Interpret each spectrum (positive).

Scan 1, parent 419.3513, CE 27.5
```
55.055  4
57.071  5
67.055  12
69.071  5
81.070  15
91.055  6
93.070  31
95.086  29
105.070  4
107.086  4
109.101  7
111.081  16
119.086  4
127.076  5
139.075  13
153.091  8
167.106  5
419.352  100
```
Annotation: The ion is C27H47O3+.
Annotated peaks: m/z 419.352 precursor; m/z 167.106 C10H15O2+; m/z 153.091 C9H13O2+; m/z 139.075 C8H11O2+; m/z 127.076 C7H11O2+; m/z 119.086 C9H11+; m/z 111.081 C7H11O+; m/z 109.101 C8H13+; m/z 107.086 C8H11+; m/z 105.070 C8H9+; m/z 95.086 C7H11+; m/z 93.070 C7H9+; m/z 91.055 C7H7+; m/z 81.070 C6H9+; m/z 69.071 C5H9+; m/z 67.055 C5H7+; m/z 57.071 C4H9+; m/z 55.055 C4H7+

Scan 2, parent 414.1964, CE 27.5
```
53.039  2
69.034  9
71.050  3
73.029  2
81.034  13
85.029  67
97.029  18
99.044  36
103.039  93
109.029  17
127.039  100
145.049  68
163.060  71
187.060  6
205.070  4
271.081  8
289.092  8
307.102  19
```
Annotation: Ion C16H32NO11+, likely [M+NH4]+ of C16H28O11; structure open.
Annotated peaks: m/z 205.070 C8H13O6+; m/z 187.060 C8H11O5+; m/z 163.060 C6H11O5+; m/z 145.049 C6H9O4+; m/z 127.039 C6H7O3+; m/z 109.029 C6H5O2+; m/z 103.039 C4H7O3+; m/z 99.044 C5H7O2+; m/z 97.029 C5H5O2+; m/z 85.029 C4H5O2+; m/z 81.034 C5H5O+; m/z 69.034 C4H5O+

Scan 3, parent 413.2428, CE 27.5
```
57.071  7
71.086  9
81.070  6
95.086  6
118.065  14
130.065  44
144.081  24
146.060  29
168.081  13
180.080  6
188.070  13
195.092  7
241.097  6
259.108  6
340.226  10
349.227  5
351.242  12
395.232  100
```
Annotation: Ion C24H33N2O4+, likely [M+H]+ of C24H32N2O4; structure open.
Annotated peaks: m/z 395.232 C24H31N2O3+ (loss of H2O); m/z 351.242 C23H31N2O+ (loss of CH2O3); m/z 349.227 C23H29N2O+ (loss of CH2O2 + H2O); m/z 340.226 C22H30NO2+ (loss of C2H3NO2); m/z 259.108 C14H15N2O3+ (loss of C10H18O); m/z 241.097 C14H13N2O2+ (loss of C10H20O2); m/z 195.092 C13H11N2+; m/z 188.070 C11H10NO2+; m/z 180.080 C13H10N+; m/z 168.081 C12H10N+; m/z 146.060 C9H8NO+; m/z 144.081 C10H10N+; m/z 130.065 C9H8N+; m/z 118.065 C8H8N+; m/z 95.086 C7H11+; m/z 81.070 C6H9+; m/z 71.086 C5H11+; m/z 57.071 C4H9+

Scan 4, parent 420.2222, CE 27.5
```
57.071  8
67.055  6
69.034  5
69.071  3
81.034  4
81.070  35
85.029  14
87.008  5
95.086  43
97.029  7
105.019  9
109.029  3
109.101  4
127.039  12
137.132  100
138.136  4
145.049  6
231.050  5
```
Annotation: Ion C19H34NO9+, likely [M+NH4]+ of C19H30O9; structure open.
Structure candidates for C19H30O9 [M+NH4]+, most likely first: CC(C)=CCCC(C)=CCOC1OC(COC(=O)CC(=O)O)C(O)C(O)C1O (0.19); C=CC(C)(CCC=C(C)C)OC1OC(COC(=O)CC(=O)O)C(O)C(O)C1O (0.16); none of these (0.65)
Annotated peaks: m/z 231.050 C9H11O7+ (loss of C10H23NO2); m/z 145.049 C6H9O4+; m/z 137.132 C10H17+; m/z 127.039 C6H7O3+; m/z 109.101 C8H13+; m/z 105.019 C3H5O4+; m/z 97.029 C5H5O2+; m/z 95.086 C7H11+; m/z 87.008 C3H3O3+; m/z 85.029 C4H5O2+; m/z 81.070 C6H9+; m/z 69.034 C4H5O+; m/z 67.055 C5H7+; m/z 57.071 C4H9+

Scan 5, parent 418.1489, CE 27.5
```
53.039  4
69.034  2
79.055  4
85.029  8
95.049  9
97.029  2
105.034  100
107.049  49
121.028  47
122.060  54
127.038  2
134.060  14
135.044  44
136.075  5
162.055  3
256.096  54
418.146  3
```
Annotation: The ion is C21H24NO8+.
Annotated peaks: m/z 418.146 precursor; m/z 256.096 C15H14NO3+ (loss of C6H10O5); m/z 136.075 C8H10NO+; m/z 135.044 C8H7O2+; m/z 134.060 C8H8NO+; m/z 122.060 C7H8NO+; m/z 121.028 C7H5O2+; m/z 107.049 C7H7O+; m/z 105.034 C7H5O+; m/z 95.049 C6H7O+; m/z 85.029 C4H5O2+; m/z 53.039 C4H5+

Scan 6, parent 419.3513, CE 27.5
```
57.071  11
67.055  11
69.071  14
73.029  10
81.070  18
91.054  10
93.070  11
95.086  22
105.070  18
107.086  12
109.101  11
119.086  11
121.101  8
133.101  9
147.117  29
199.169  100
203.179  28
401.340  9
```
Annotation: Precursor ion composition C27H47O3+; no structure assigned.
Annotated peaks: m/z 401.340 C27H45O2+ (loss of H2O); m/z 203.179 C15H23+; m/z 199.169 C12H23O2+; m/z 147.117 C11H15+; m/z 133.101 C10H13+; m/z 121.101 C9H13+; m/z 119.086 C9H11+; m/z 109.101 C8H13+; m/z 107.086 C8H11+; m/z 105.070 C8H9+; m/z 95.086 C7H11+; m/z 93.070 C7H9+; m/z 91.054 C7H7+; m/z 81.070 C6H9+; m/z 73.029 C3H5O2+; m/z 69.071 C5H9+; m/z 67.055 C5H7+; m/z 57.071 C4H9+

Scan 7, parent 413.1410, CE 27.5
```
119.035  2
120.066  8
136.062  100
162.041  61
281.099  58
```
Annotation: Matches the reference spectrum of N6-Threonylcarbamoyladenosine. Formula C15H20N6O8, ion [M+H]+, structure c12ncnc(NC(=O)NC(C(=O)O)C(C)O)c1ncn2C1OC(CO)C(O)C1O. Belongs to Nucleosides, nucleotides, and analogues / Purine nucleosides.
Annotated peaks: m/z 136.062 C5H6N5+ protonated adenine; m/z 120.066 C4H10NO3+ (*NC(C(=O)O)C(C)O); m/z 119.035 C5H3N4+

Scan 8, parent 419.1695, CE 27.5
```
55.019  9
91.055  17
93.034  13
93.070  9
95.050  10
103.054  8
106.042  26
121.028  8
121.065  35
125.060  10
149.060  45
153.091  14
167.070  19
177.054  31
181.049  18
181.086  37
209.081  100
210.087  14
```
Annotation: The ion is C22H27O8+.
Annotated peaks: m/z 209.081 C11H13O4+; m/z 181.086 C10H13O3+; m/z 181.049 C9H9O4+; m/z 177.054 C10H9O3+; m/z 167.070 C9H11O3+; m/z 153.091 C9H13O2+; m/z 149.060 C9H9O2+; m/z 125.060 C7H9O2+; m/z 121.065 C8H9O+; m/z 121.028 C7H5O2+; m/z 106.042 C7H6O+•; m/z 103.054 C8H7+; m/z 95.050 C6H7O+; m/z 93.070 C7H9+; m/z 93.034 C6H5O+; m/z 91.055 C7H7+; m/z 55.019 C3H3O+

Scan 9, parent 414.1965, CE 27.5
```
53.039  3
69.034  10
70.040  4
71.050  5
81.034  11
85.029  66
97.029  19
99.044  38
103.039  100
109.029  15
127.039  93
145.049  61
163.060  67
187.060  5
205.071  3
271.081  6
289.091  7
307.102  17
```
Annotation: Ion C16H32NO11+, likely [M+NH4]+ of C16H28O11; structure open.
Annotated peaks: m/z 187.060 C8H11O5+; m/z 163.060 C6H11O5+; m/z 145.049 C6H9O4+; m/z 127.039 C6H7O3+; m/z 109.029 C6H5O2+; m/z 103.039 C4H7O3+; m/z 99.044 C5H7O2+; m/z 97.029 C5H5O2+; m/z 85.029 C4H5O2+; m/z 81.034 C5H5O+; m/z 71.050 C4H7O+; m/z 69.034 C4H5O+

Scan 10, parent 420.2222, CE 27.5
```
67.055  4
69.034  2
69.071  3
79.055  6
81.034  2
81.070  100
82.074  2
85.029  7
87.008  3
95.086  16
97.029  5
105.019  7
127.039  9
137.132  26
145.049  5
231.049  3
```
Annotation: Ion C19H34NO9+, likely [M+NH4]+ of C19H30O9; structure open.
Structure candidates for C19H30O9 [M+NH4]+, most likely first: C=CC(C)(CCC=C(C)C)OC1OC(COC(=O)CC(=O)O)C(O)C(O)C1O (0.44); CC(C)=CCCC(C)=CCOC1OC(COC(=O)CC(=O)O)C(O)C(O)C1O (0.33); none of these (0.23)
Annotated peaks: m/z 145.049 C6H9O4+; m/z 137.132 C10H17+; m/z 127.039 C6H7O3+; m/z 105.019 C3H5O4+; m/z 97.029 C5H5O2+; m/z 95.086 C7H11+; m/z 85.029 C4H5O2+; m/z 81.070 C6H9+; m/z 79.055 C6H7+

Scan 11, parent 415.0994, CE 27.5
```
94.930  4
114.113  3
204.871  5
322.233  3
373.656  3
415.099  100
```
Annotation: Not annotated.

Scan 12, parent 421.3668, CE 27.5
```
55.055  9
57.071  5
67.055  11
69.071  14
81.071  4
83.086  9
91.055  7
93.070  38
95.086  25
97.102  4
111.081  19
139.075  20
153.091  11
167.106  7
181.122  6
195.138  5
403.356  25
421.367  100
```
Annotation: Formula C27H48O3 ([M+H]+), rings plus double bonds: 4. No structure assigned.
Annotated peaks: m/z 421.367 precursor; m/z 403.356 C27H47O2+ (loss of H2O); m/z 195.138 C12H19O2+; m/z 181.122 C11H17O2+; m/z 167.106 C10H15O2+; m/z 153.091 C9H13O2+; m/z 139.075 C8H11O2+; m/z 111.081 C7H11O+; m/z 97.102 C7H13+; m/z 95.086 C7H11+; m/z 93.070 C7H9+; m/z 91.055 C7H7+; m/z 83.086 C6H11+; m/z 81.071 C6H9+; m/z 69.071 C5H9+; m/z 67.055 C5H7+; m/z 57.071 C4H9+; m/z 55.055 C4H7+

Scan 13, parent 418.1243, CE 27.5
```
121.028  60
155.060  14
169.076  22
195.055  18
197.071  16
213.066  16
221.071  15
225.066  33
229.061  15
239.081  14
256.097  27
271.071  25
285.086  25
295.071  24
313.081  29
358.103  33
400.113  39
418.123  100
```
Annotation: Ion C19H20N3O8+, likely [M+H]+ of C19H19N3O8; structure open. Class: Harmala alkaloids.
Annotated peaks: m/z 418.123 precursor; m/z 400.113 C19H18N3O7+ (loss of H2O); m/z 358.103 C17H16N3O6+ (loss of C2H4O2); m/z 313.081 C16H13N2O5+ (loss of C3H7NO3); m/z 295.071 C16H11N2O4+ (loss of C3H9NO4); m/z 285.086 C15H13N2O4+ (loss of C4H7NO4); m/z 271.071 C14H11N2O4+ (loss of C5H9NO4); m/z 256.097 C15H14NO3+ (loss of C4H6N2O5); m/z 229.061 C12H9N2O3+ (loss of C7H11NO5); m/z 225.066 C13H9N2O2+ (loss of C6H11NO6); m/z 221.071 C14H9N2O+ (loss of C5H11NO7); m/z 213.066 C12H9N2O2+; m/z 197.071 C12H9N2O+; m/z 195.055 C12H7N2O+; m/z 169.076 C11H9N2+; m/z 155.060 C10H7N2+; m/z 121.028 C7H5O2+

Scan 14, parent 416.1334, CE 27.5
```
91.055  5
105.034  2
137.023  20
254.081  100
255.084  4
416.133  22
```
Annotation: The ion is C21H22NO8+. Class: Organooxygen compounds.
Annotated peaks: m/z 416.133 precursor; m/z 254.081 C15H12NO3+ (loss of C6H10O5); m/z 137.023 C7H5O3+; m/z 91.055 C7H7+

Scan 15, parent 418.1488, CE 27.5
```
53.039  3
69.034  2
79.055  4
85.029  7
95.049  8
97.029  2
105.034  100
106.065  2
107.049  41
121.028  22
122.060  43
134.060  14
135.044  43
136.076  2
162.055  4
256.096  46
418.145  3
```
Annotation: The ion is C21H24NO8+.
Annotated peaks: m/z 418.145 precursor; m/z 256.096 C15H14NO3+ (loss of C6H10O5); m/z 135.044 C8H7O2+; m/z 134.060 C8H8NO+; m/z 122.060 C7H8NO+; m/z 121.028 C7H5O2+; m/z 107.049 C7H7O+; m/z 105.034 C7H5O+; m/z 95.049 C6H7O+; m/z 85.029 C4H5O2+

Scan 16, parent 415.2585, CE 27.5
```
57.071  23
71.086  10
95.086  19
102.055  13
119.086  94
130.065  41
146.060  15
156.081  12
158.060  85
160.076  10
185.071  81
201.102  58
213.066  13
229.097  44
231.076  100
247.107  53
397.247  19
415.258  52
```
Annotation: Tentative composition C24H35N2O4+.
Annotated peaks: m/z 415.258 precursor; m/z 247.107 C13H15N2O3+ (loss of C11H20O); m/z 231.076 C12H11N2O3+ (loss of C12H24O); m/z 229.097 C13H13N2O2+ (loss of C11H22O2); m/z 213.066 C12H9N2O2+; m/z 201.102 C12H13N2O+; m/z 185.071 C11H9N2O+; m/z 160.076 C10H10NO+; m/z 158.060 C10H8NO+; m/z 156.081 C11H10N+; m/z 146.060 C9H8NO+; m/z 130.065 C9H8N+; m/z 119.086 C9H11+; m/z 102.055 C4H8NO2+; m/z 95.086 C7H11+; m/z 71.086 C5H11+; m/z 57.071 C4H9+

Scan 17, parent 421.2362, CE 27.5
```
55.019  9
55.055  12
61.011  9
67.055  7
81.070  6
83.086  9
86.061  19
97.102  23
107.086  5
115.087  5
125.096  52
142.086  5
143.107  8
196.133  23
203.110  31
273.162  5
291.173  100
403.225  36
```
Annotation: Ion C19H37N2O6S+, likely [M+H]+ of C19H36N2O6S; structure open.
Structure candidates for C19H36N2O6S [M+H]+, most likely first: CC(C)(CO)C(O)C(=O)NCCC(=O)NCCSC(=O)CCCCCCCO (in silico) (0.11); none of these (0.89)
Annotated peaks: m/z 291.173 C13H27N2O3S+ (loss of C6H10O3); m/z 273.162 C13H25N2O2S+ (loss of C6H12O4); m/z 203.110 C10H19O2S+; m/z 196.133 C11H18NO2+; m/z 143.107 C8H15O2+; m/z 142.086 C7H12NO2+; m/z 125.096 C8H13O+; m/z 115.087 C5H11N2O+; m/z 107.086 C8H11+; m/z 97.102 C7H13+; m/z 86.061 C4H8NO+; m/z 83.086 C6H11+; m/z 81.070 C6H9+; m/z 67.055 C5H7+; m/z 61.011 C2H5S+; m/z 55.055 C4H7+; m/z 55.019 C3H3O+

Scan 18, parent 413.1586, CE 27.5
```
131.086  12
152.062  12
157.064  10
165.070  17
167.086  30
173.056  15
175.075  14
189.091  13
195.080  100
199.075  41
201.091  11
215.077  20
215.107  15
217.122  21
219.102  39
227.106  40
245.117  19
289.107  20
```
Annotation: Ion C23H25O7+; neutral C23H24O7, RDBE 12; structure open.
Annotated peaks: m/z 289.107 C16H17O5+ (loss of C7H8O2); m/z 245.117 C15H17O3+ (loss of C8H8O4); m/z 227.106 C15H15O2+ (loss of C8H10O5); m/z 219.102 C13H15O3+ (loss of C10H10O4); m/z 217.122 C14H17O2+ (loss of C9H8O5); m/z 215.107 C14H15O2+ (loss of C9H10O5); m/z 201.091 C13H13O2+; m/z 199.075 C13H11O2+; m/z 195.080 C14H11O+; m/z 189.091 C12H13O2+; m/z 175.075 C11H11O2+; m/z 167.086 C13H11+; m/z 165.070 C13H9+; m/z 157.064 C11H9O+; m/z 152.062 C12H8+•; m/z 131.086 C10H11+

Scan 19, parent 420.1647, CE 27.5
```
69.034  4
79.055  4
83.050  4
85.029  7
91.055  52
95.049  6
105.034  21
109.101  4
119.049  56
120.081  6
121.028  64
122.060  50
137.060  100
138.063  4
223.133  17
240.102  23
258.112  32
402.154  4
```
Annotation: Ion C21H26NO8+, likely [M+H]+ of C21H25NO8; structure open.
Annotated peaks: m/z 402.154 C21H24NO7+ (loss of H2O); m/z 258.112 C15H16NO3+ (loss of C6H10O5); m/z 240.102 C15H14NO2+ (loss of C6H12O6); m/z 223.133 C13H19O3+ (loss of C8H7NO5); m/z 137.060 C8H9O2+; m/z 122.060 C7H8NO+; m/z 121.028 C7H5O2+; m/z 120.081 C8H10N+; m/z 119.049 C8H7O+; m/z 105.034 C7H5O+; m/z 95.049 C6H7O+; m/z 91.055 C7H7+; m/z 85.029 C4H5O2+; m/z 79.055 C6H7+

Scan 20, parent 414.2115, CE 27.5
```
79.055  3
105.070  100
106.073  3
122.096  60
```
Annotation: Level 4: C20H32NO8+.
Annotated peaks: m/z 105.070 C8H9+

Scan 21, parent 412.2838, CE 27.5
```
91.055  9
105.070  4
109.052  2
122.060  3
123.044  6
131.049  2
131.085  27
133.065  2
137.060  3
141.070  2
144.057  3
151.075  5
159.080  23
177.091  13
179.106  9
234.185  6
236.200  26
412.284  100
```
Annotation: Ion C26H38NO3+, likely [M+H]+ of C26H37NO3; structure open.
Annotated peaks: m/z 412.284 precursor; m/z 236.200 C15H26NO+ (loss of C11H12O2); m/z 234.185 C15H24NO+ (loss of C11H14O2); m/z 179.106 C11H15O2+; m/z 177.091 C11H13O2+; m/z 159.080 C11H11O+; m/z 151.075 C9H11O2+; m/z 144.057 C10H8O+•; m/z 141.070 C11H9+; m/z 137.060 C8H9O2+; m/z 133.065 C9H9O+; m/z 131.085 C10H11+; m/z 131.049 C9H7O+; m/z 123.044 C7H7O2+; m/z 122.060 C7H8NO+; m/z 105.070 C8H9+; m/z 91.055 C7H7+

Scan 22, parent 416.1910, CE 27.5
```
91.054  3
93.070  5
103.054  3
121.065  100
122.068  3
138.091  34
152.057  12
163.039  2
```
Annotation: Not annotated.

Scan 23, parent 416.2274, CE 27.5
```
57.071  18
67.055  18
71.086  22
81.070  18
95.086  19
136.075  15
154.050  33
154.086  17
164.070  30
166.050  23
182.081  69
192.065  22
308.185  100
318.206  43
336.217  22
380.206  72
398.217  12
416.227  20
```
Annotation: The ion is C20H34NO8+.
Annotated peaks: m/z 416.227 precursor; m/z 398.217 C20H32NO7+ (loss of H2O); m/z 380.206 C20H30NO6+ (loss of 2 H2O); m/z 336.217 C19H30NO4+ (loss of CH4O4); m/z 318.206 C19H28NO3+ (loss of CH6O5); m/z 308.185 C17H26NO4+ (loss of C3H8O4); m/z 192.065 C10H10NO3+; m/z 182.081 C9H12NO3+; m/z 166.050 C8H8NO3+; m/z 164.070 C9H10NO2+; m/z 154.086 C8H12NO2+; m/z 154.050 C7H8NO3+; m/z 136.075 C8H10NO+; m/z 95.086 C7H11+; m/z 81.070 C6H9+; m/z 71.086 C5H11+; m/z 67.055 C5H7+; m/z 57.071 C4H9+

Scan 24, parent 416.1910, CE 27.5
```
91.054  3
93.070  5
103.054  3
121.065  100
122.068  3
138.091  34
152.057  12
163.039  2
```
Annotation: Not annotated.

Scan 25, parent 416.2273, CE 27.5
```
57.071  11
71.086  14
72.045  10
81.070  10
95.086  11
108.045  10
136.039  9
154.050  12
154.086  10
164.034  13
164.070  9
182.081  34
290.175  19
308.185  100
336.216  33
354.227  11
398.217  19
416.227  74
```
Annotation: The ion is C20H34NO8+.
Annotated peaks: m/z 416.227 precursor; m/z 398.217 C20H32NO7+ (loss of H2O); m/z 354.227 C19H32NO5+ (loss of CH2O3); m/z 336.216 C19H30NO4+ (loss of CH4O4); m/z 308.185 C17H26NO4+ (loss of C3H8O4); m/z 290.175 C17H24NO3+ (loss of C3H10O5); m/z 182.081 C9H12NO3+; m/z 164.070 C9H10NO2+; m/z 164.034 C8H6NO3+; m/z 154.086 C8H12NO2+; m/z 154.050 C7H8NO3+; m/z 136.039 C7H6NO2+; m/z 108.045 C6H6NO+; m/z 95.086 C7H11+; m/z 81.070 C6H9+; m/z 72.045 C3H6NO+; m/z 71.086 C5H11+; m/z 57.071 C4H9+

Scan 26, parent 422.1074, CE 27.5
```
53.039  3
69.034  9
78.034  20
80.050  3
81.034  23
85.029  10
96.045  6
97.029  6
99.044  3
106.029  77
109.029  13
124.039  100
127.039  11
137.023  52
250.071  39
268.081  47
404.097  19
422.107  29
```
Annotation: The ion is C19H20NO10+.
Annotated peaks: m/z 422.107 precursor; m/z 404.097 C19H18NO9+ (loss of H2O); m/z 268.081 C12H14NO6+ (loss of C7H6O4); m/z 250.071 C12H12NO5+ (loss of C7H8O5); m/z 137.023 C7H5O3+; m/z 127.039 C6H7O3+; m/z 124.039 C6H6NO2+; m/z 109.029 C6H5O2+; m/z 106.029 C6H4NO+; m/z 97.029 C5H5O2+; m/z 96.045 C5H6NO+; m/z 85.029 C4H5O2+; m/z 81.034 C5H5O+; m/z 78.034 C5H4N+; m/z 69.034 C4H5O+

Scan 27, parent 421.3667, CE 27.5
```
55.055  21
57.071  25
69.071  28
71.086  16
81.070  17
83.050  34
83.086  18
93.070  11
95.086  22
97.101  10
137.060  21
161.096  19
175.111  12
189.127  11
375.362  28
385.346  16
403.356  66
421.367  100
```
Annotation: The ion is C27H49O3+.
Annotated peaks: m/z 421.367 precursor; m/z 403.356 C27H47O2+ (loss of H2O); m/z 385.346 C27H45O+ (loss of 2 H2O); m/z 375.362 C26H47O+ (loss of CH2O2); m/z 189.127 C13H17O+; m/z 175.111 C12H15O+; m/z 161.096 C11H13O+; m/z 137.060 C8H9O2+; m/z 97.101 C7H13+; m/z 95.086 C7H11+; m/z 93.070 C7H9+; m/z 83.086 C6H11+; m/z 83.050 C5H7O+; m/z 81.070 C6H9+; m/z 71.086 C5H11+; m/z 69.071 C5H9+; m/z 57.071 C4H9+; m/z 55.055 C4H7+

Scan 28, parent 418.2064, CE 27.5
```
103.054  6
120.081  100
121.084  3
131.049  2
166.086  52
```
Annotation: Formula only (level 4): ion C19H32NO9+; adduct uncertain.
Annotated peaks: m/z 166.086 C9H12NO2+; m/z 103.054 C8H7+

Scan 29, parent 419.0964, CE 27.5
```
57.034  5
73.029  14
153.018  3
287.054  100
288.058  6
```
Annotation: Putatively Kaempferol-3-O-arabinoside (C20H18O10, [M+H]+): O=c1c(OC2OCC(O)C(O)C2O)c(-c2ccc(O)cc2)oc2cc(O)cc(O)c12 A positional isomer or stereoisomer could give the same spectrum. Class: Flavonoids.
Annotated peaks: m/z 287.054 C15H11O6+ (loss of C5H8O4); m/z 153.018 C7H5O4+; m/z 73.029 C3H5O2+

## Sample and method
Study organism: Houttuynia cordata
MS platform: Q Exactive
Data set: Reference metabolome of Houttuynia cordata, several tissues, redundant spectra removed
